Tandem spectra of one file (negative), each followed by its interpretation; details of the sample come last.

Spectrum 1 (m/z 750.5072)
301.217,100 [C20H29O2-] 269.249,73 [C17H33O2-] 257.227,21 [C19H29-] 750.508,11 [C42H73NO8P- (precursor)] 466.294,11 [C22H45NO7P-] 140.012,8 [C2H7NO4P-] 302.221,7 196.038,6 [C5H11NO5P-] 270.252,4
Call: [M-H]- of PE 17:0_20:5, C42H74NO8P (rule-based lipid annotation). RT 11.3 min. Collision energy 30.

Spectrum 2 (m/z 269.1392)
72.993,100 [C2HO3-] 59.014,76 [C2H3O2-] 211.992,75 50.046,70
Call: Composition C14H21O5-; not identified further. RT 11.6 min. Collision energy 30.

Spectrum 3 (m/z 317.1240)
59.014,100 [C2H3O2-] 87.009,37 [C3H3O3-] 99.045,35 [C5H7O2-] 57.035,30 [C3H5O-] 143.071,19 [C7H11O3-] 126.986,17 230.766,17 73.030,17 [C3H5O2-] 304.260,16
Call: Composition C14H21O8-; not identified further. RT 11.3 min. Collision energy 30.

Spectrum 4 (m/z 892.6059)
303.233,100 [C20H31O2-] 307.265,45 [C20H35O2-] 818.568,21 532.347,8 259.244,6 [C19H31-] 308.269,4
Call: phosphatidylcholine; PC 20:2_20:4; C48H84NO8P; [M+CH3COO]-. Double-bond positions are not determined. RT 11.5 min. Collision energy 30.

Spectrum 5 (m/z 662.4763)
227.202,100 [C14H27O2-] 255.233,57 [C16H31O2-] 662.475,10 [C35H69NO8P- (precursor)] 228.205,5 241.219,5 140.012,5 [C2H7NO4P-] 470.460,4
Call: Level 3: PE 14:0_16:0 | C35H70NO8P | [M-H]-. The spectrum gives chain length, not branching or attachment site. RT 11.2 min. Collision energy 30.

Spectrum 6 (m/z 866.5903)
303.233,100 [C20H31O2-] 281.249,48 [C18H33O2-] 792.555,22 [C45H79NO8P- (C3H6O2 lost)] 506.325,9 [C25H49NO7P-] 304.236,7 259.243,7 [C19H31-] 168.043,4 [C4H11NO4P-] 793.559,4
Call: phosphatidylcholine; PC 18:1_20:4; C46H82NO8P; [M+CH3COO]-. Double-bond positions are not determined. RT 11.0 min. Collision energy 30.

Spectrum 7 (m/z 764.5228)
303.233,100 [C20H31O2-] 281.249,45 [C18H33O2-] 764.522,7 [C43H75NO8P- (precursor)] 304.236,6 478.295,5 [C23H45NO7P-] 140.012,5 [C2H7NO4P-]
Call: Fragments are those of a phosphatidylethanolamine. Mass fits PE 18:1_20:4, C43H76NO8P, as [M-H]-. Double-bond positions are not determined. RT 11.1 min. Collision energy 30.

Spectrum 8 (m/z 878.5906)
301.217,100 [C20H29O2-] 295.264,59 [C19H35O2-] 804.555,31 [C46H79NO8P- (C3H6O2 lost)] 257.227,18 [C19H29-] 520.341,12 [C26H51NO7P-] 302.221,7 168.043,5 [C4H11NO4P-] 805.558,5
Call: PC 19:1_20:5, C47H82NO8P, [M+CH3COO]-; phosphatidylcholine by its class-specific fragments. Chain lengths come from the fragments; sn-positions and double-bond positions are open. RT 11.1 min. Collision energy 30.

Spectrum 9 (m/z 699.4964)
281.249,100 [C18H33O2-] 267.233,62 [C17H31O2-] 699.500,10 [C39H72O8P- (precursor)] 282.253,9 312.292,5 268.238,4 110.985,4 [CH4O4P-] 281.209,4
Call: Ion C39H72O8P-, likely [M-H]- of C39H73O8P; structure open. Class: Glycerophospholipids. RT 11.1 min. Collision energy 30.
Chance of each structure for C39H73O8P [M-H]-: CCCCCCCC=CCCCCCCCC(=O)OC(COC(=O)CCCCCCCC=CCCCCCCCC)COP(=O)(O)OC 0.21; CCCCCCCC=CCCCCCCCC(=O)OCC(COP(=O)(O)OC)OC(=O)CCCCCCCC=CCCCCCCCC 0.21; CCCCCCC=CCC=CCCCCCCCC(=O)OC(COC(=O)CCCCCCCCCCCCCCC)COP(=O)(O)OC 0.05; none of these 0.53

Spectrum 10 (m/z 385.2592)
59.014,100 [C2H3O2-] 341.126,35 113.061,33 [C6H9O2-] 197.862,31 162.046,31
Call: Composition C21H37O6-; not identified further. RT 11.4 min. Collision energy 30.

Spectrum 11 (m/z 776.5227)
301.218,100 [C20H29O2-] 295.264,79 [C19H35O2-] 257.228,25 [C19H29-] 492.311,14 [C24H47NO7P-] 296.268,10 776.526,10 [C44H75NO8P- (precursor)] 140.012,8 [C2H7NO4P-] 196.038,7 [C5H11NO5P-] 302.223,6 714.535,4
Call: [M-H]- of PE 19:1_20:5, C44H76NO8P (rule-based lipid annotation). Double-bond positions are not determined. RT 11.5 min. Collision energy 30.

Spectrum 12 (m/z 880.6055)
295.264,100 [C19H35O2-] 303.233,57 [C20H31O2-] 806.569,31 [C46H81NO8P- (C3H6O2 lost)] 305.250,15 293.250,9 [C19H33O2-] 96.960,7 168.043,5 [C4H11NO4P-] 528.306,5 502.430,5 303.275,5
Call: Head-group and chain ions give phosphatidylcholine: PC 19:1_20:4, C47H84NO8P, [M+CH3COO]-. Chain lengths come from the fragments; sn-positions and double-bond positions are open. RT 11.4 min. Collision energy 30.

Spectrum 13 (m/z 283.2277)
83.050,100 [C5H7O-] 57.034,54 [C3H5O-] 265.180,45 99.045,44 [C5H7O2-] 113.061,39 [C6H9O2-] 171.146,38
Call: Composition C17H31O3-; not identified further. RT 11.4 min. Collision energy 30.

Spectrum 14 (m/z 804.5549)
281.249,100 [C18H33O2-] 241.217,40 [C15H29O2-] 730.540,27 301.217,10 [C20H29O2-] 269.249,8 [C17H33O2-] 295.264,8 [C19H35O2-] 282.252,5 466.294,5 [C22H45NO7P-] 253.217,5 [C16H29O2-]
Call: Ion C46H79NO8P-, likely [M-H]- of C46H80NO8P; structure open. Class: Glycerophospholipids. RT 11.5 min. Collision energy 30.

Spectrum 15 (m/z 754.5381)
279.233,100 [C18H31O2-] 267.233,36 [C17H31O2-] 754.538,9 [C42H77NO8P- (precursor)]
Call: Ion C42H77NO8P-, likely [M-H]- of C42H78NO8P; structure open. Class: Glycerophospholipids. RT 11.0 min. Collision energy 30.

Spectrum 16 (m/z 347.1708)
59.014,100 [C2H3O2-] 57.035,21 [C3H5O-] 73.029,20 [C3H5O2-] 99.045,20 [C5H7O2-] 113.998,14
Call: Composition C16H27O8-; not identified further. RT 11.4 min. Collision energy 30.

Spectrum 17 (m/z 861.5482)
861.546,100 [C45H82O13P- (precursor)] 283.265,33 [C18H35O2-] 279.234,32 [C18H31O2-] 241.013,30 [C6H10O8P-] 419.257,19 [C21H40O6P-] 152.997,14 [C3H6O5P-] 486.312,12 [C26H47O6P-•] 223.004,11 560.092,10 585.226,10
Call: Level 3: PI 18:0_18:2 | C45H83O13P | [M-H]-. Chain lengths come from the fragments; sn-positions and double-bond positions are open. RT 11.0 min. Collision energy 30.

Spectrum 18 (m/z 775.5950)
701.561,100 [C39H78N2O6P- (C3H6O2 lost)] 301.218,44 [C20H29O2-] 295.265,31 [C19H35O2-] 267.232,30 [C17H31O2-] 168.043,18 [C4H11NO4P-] 268.237,18 281.248,14 702.568,11 269.249,10 [C17H33O2-] 282.253,9
Call: Lipid SM 35:1;O2 (C40H81N2O6P, [M+CH3COO]-); chains and positions are not fixed. RT 11.3 min. Collision energy 30.

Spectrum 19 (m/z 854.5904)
305.249,100 [C20H33O2-] 267.233,50 [C17H31O2-] 303.233,40 [C20H31O2-] 780.555,37 [C44H79NO8P- (C3H6O2 lost)] 269.248,15 [C17H33O2-] 306.252,6 492.310,6 [C24H47NO7P-] 781.558,5 277.217,5 [C18H29O2-] 168.043,5 [C4H11NO4P-]
Call: Lipid: PC 17:1_20:3 (C45H82NO8P, [M+CH3COO]-). Chain lengths come from the fragments; sn-positions and double-bond positions are open. RT 11.2 min. Collision energy 30.

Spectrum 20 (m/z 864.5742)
301.217,100 [C20H29O2-] 295.265,58 [C19H35O2-] 804.557,20 [C46H79NO8P- (C2H4O2 lost)] 520.342,18 [C26H51NO7P-] 257.229,15 276.104,9 [C18H14NO2-] 170.204,8
Call: Level 3: PC 19:1_20:5 | C47H82NO8P | [M+HCOO]-. Chain lengths come from the fragments; sn-positions and double-bond positions are open. RT 11.1 min. Collision energy 30.

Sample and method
Source: Caenorhabditis elegans
MS platform: Thermo Orbitrap ID-X Tribrid
Medium: NGM plates with OP50, 51 mM NaCl
Genotype: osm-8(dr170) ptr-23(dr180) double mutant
Material: whole worms (day 1 adults)
Time: day 1 adult
Method: negative mode lipidomics, C18
Sample: sample source: C.Elegans tissue
Dataset: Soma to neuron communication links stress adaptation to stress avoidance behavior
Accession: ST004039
